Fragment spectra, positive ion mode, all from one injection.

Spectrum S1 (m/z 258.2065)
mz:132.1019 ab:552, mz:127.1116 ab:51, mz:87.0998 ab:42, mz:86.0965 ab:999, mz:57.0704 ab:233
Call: C14H27NO3, seen as [M+H]+. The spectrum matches Leu-C8:0, CCCCCCCC(=O)NC(CC(C)C)C(=O)O (MSI level 2). A positional isomer or stereoisomer could give the same spectrum. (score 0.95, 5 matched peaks). RT 5.3 min.
Assigned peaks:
- 57.0704 = C4H9+
- 86.0965 = C5H12N+
- 127.1116 = C8H15O+
- 132.1019 = C6H14NO2+

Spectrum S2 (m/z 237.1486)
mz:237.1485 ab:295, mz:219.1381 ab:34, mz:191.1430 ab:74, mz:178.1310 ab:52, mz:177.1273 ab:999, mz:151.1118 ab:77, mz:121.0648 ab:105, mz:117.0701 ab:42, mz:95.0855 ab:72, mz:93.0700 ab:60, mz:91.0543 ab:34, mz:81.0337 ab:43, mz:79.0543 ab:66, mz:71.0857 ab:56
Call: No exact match. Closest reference: Dihydrojasmonic Acid, CCCCCC1C(=O)CCC1CC(=O)O ([M+H-H2O]+ 195.1380), shifted by +42.0106 (+C2H2O). That gives C14H21O3+. The formula is firmer than the structure. RT 5.0 min.
Assigned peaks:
- 71.0857 = C5H11+
- 79.0543 = C6H7+
- 91.0543 = C7H7+
- 93.0700 = C7H9+
- 95.0855 = C7H11+
- 117.0701 = C9H9+
- 121.0648 = C8H9O+
- 151.1118 = C10H15O+
- 177.1273 = C12H17O+
- 191.1430 = C13H19O+
- 219.1381 = C14H19O2+
- 237.1485 = C14H21O3+ (precursor)

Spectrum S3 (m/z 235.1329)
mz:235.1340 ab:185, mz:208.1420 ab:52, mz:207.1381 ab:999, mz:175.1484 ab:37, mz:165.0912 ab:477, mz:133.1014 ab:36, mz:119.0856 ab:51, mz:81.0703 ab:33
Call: Composition C14H19O3+; not identified further. RT 5.2 min.
Assigned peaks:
- 119.0856 = C9H11+
- 165.0912 = C10H13O2+
- 207.1381 = C13H19O2+
- 235.1340 = C14H19O3+ (precursor)

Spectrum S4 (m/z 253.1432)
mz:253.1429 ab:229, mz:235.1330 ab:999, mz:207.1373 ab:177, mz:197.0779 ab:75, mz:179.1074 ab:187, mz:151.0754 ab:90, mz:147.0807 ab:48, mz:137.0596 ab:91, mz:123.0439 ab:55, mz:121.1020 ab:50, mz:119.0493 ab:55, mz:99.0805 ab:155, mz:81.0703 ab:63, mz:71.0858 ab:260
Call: Ion C14H21O4+, likely [M+H]+ of C14H20O4; structure open. RT 5.0 min.
Assigned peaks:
- 71.0858 = C5H11+
- 81.0703 = C6H9+
- 99.0805 = C6H11O+
- 119.0493 = C8H7O+
- 121.1020 = C9H13+
- 123.0439 = C7H7O2+
- 137.0596 = C8H9O2+
- 147.0807 = C10H11O+
- 151.0754 = C9H11O2+
- 179.1074 = C11H15O2+
- 207.1373 = C13H19O2+
- 235.1330 = C14H19O3+
- 253.1429 = C14H21O4+ (precursor)

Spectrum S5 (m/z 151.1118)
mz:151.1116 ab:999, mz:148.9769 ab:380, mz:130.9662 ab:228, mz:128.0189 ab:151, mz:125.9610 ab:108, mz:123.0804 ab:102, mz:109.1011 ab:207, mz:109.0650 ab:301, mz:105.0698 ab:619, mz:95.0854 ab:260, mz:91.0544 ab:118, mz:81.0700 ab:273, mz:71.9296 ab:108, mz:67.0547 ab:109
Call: Composition C10H15O+; not identified further. RT 5.0 min.
Assigned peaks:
- 67.0547 = C5H7+
- 81.0700 = C6H9+
- 91.0544 = C7H7+
- 95.0854 = C7H11+
- 105.0698 = C8H9+
- 109.0650 = C7H9O+
- 109.1011 = C8H13+
- 123.0804 = C8H11O+
- 151.1116 = C10H15O+ (precursor)

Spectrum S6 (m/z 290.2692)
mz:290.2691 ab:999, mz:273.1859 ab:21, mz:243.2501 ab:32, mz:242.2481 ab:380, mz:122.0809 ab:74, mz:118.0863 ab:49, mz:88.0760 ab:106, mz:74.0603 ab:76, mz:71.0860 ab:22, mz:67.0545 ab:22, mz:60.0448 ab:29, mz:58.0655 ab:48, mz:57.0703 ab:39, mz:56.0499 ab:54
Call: Composition C16H36NO3+; not identified further. Likely class: Organonitrogen compounds. RT 5.1 min.
Assigned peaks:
- 56.0499 = C3H6N+
- 57.0703 = C4H9+
- 58.0655 = C3H8N+
- 60.0448 = C2H6NO+
- 67.0545 = C5H7+
- 71.0860 = C5H11+
- 74.0603 = C3H8NO+
- 88.0760 = C4H10NO+
- 118.0863 = C5H12NO2+
- 122.0809 = C4H12NO3+
- 242.2481 = C15H32NO+
- 290.2691 = C16H36NO3+ (precursor)

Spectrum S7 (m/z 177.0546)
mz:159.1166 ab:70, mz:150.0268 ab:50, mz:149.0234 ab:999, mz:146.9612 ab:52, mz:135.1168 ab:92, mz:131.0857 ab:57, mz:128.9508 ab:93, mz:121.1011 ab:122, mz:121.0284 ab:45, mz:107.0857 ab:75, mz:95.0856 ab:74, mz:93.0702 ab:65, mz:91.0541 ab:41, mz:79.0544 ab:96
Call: Composition C10H9O3+; not identified further. RT 5.0 min.
Assigned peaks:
- 79.0544 = C6H7+
- 91.0541 = C7H7+
- 93.0702 = C7H9+
- 121.0284 = C7H5O2+
- 149.0234 = C8H5O3+
Chance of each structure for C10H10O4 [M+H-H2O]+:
- 0.16 Monoethyl phthalate, CCOC(=O)c1ccccc1C(=O)O
- 0.84 other

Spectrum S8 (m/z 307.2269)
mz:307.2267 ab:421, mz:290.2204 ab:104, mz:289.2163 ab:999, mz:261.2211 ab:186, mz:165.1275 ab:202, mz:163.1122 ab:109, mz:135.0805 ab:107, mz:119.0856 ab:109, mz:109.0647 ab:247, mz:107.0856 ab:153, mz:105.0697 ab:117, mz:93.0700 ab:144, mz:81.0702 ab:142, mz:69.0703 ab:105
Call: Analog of 6-Oxocativic acid (CC1=CC(=O)C2C(C)(C)CCCC2(C)C1CCC(C)CC(=O)O); mass difference -14.0157, -CH2. Formula C19H30O3, [M+H]+. The link is tentative. RT 5.1 min.
Assigned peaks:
- 69.0703 = C5H9+
- 81.0702 = C6H9+
- 93.0700 = C7H9+
- 105.0697 = C8H9+
- 107.0856 = C8H11+
- 109.0647 = C7H9O+
- 119.0856 = C9H11+
- 135.0805 = C9H11O+
- 163.1122 = C11H15O+
- 165.1275 = C11H17O+
- 261.2211 = C18H29O+
- 289.2163 = C19H29O2+
- 307.2267 = C19H31O3+ (precursor)

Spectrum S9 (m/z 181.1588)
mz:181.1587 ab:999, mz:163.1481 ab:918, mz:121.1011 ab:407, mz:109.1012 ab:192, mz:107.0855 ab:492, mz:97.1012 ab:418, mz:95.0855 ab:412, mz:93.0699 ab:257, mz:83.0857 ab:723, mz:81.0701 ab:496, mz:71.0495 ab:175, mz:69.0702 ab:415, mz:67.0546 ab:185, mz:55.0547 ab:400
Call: Composition C12H21O+; not identified further. RT 5.0 min.
Assigned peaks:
- 55.0547 = C4H7+
- 67.0546 = C5H7+
- 69.0702 = C5H9+
- 71.0495 = C4H7O+
- 81.0701 = C6H9+
- 83.0857 = C6H11+
- 93.0699 = C7H9+
- 95.0855 = C7H11+
- 97.1012 = C7H13+
- 107.0855 = C8H11+
- 109.1012 = C8H13+
- 121.1011 = C9H13+
- 163.1481 = C12H19+
- 181.1587 = C12H21O+ (precursor)

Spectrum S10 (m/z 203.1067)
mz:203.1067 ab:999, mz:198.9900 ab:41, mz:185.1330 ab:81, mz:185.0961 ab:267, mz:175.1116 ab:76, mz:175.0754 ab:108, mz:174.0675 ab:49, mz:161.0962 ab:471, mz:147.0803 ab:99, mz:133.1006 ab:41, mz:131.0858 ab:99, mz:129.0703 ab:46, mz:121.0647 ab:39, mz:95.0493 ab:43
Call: Composition C13H15O2+; not identified further. RT 5.1 min.
Assigned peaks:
- 95.0493 = C6H7O+
- 121.0647 = C8H9O+
- 129.0703 = C10H9+
- 131.0858 = C10H11+
- 133.1006 = C10H13+
- 147.0803 = C10H11O+
- 161.0962 = C11H13O+
- 174.0675 = C11H10O2+•
- 175.0754 = C11H11O2+
- 175.1116 = C12H15O+
- 185.0961 = C13H13O+
- 203.1067 = C13H15O2+ (precursor)

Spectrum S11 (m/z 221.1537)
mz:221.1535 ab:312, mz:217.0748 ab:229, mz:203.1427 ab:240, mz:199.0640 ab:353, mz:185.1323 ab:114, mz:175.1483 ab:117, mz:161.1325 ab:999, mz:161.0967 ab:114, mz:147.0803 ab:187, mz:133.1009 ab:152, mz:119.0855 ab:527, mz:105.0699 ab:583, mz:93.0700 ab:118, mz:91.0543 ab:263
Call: Composition C14H21O2+; not identified further. RT 5.0 min.
Assigned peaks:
- 91.0543 = C7H7+
- 93.0700 = C7H9+
- 105.0699 = C8H9+
- 119.0855 = C9H11+
- 133.1009 = C10H13+
- 147.0803 = C10H11O+
- 161.0967 = C11H13O+
- 161.1325 = C12H17+
- 175.1483 = C13H19+
- 185.1323 = C14H17+
- 203.1427 = C14H19O+
- 221.1535 = C14H21O2+ (precursor)

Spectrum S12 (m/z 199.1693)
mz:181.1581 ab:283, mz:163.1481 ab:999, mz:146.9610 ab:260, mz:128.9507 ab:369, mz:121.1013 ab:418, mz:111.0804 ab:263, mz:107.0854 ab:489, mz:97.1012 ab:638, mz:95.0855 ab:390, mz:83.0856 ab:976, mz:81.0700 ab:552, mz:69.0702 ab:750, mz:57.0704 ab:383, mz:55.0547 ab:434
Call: Composition C12H23O2+; not identified further. RT 5.0 min.
Assigned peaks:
- 55.0547 = C4H7+
- 57.0704 = C4H9+
- 69.0702 = C5H9+
- 81.0700 = C6H9+
- 83.0856 = C6H11+
- 95.0855 = C7H11+
- 97.1012 = C7H13+
- 107.0854 = C8H11+
- 111.0804 = C7H11O+
- 121.1013 = C9H13+
- 163.1481 = C12H19+
- 181.1581 = C12H21O+
Chance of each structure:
- 0.30 5-Dodecanolide, CCCCCCCC1CCCC(=O)O1 as [M+H]+
- 0.03 3-hydroxylauric acid, CCCCCCCCCC(O)CC(=O)O as [M+H-H2O]+
- 0.67 other

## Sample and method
Source: Pseudomonas psychrophila
Acquired on: Q Exactive
Preparation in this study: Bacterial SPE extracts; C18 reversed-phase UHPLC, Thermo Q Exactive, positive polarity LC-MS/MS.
Sample metadata: method: C18 RP, positive, Q Exactive
Dataset: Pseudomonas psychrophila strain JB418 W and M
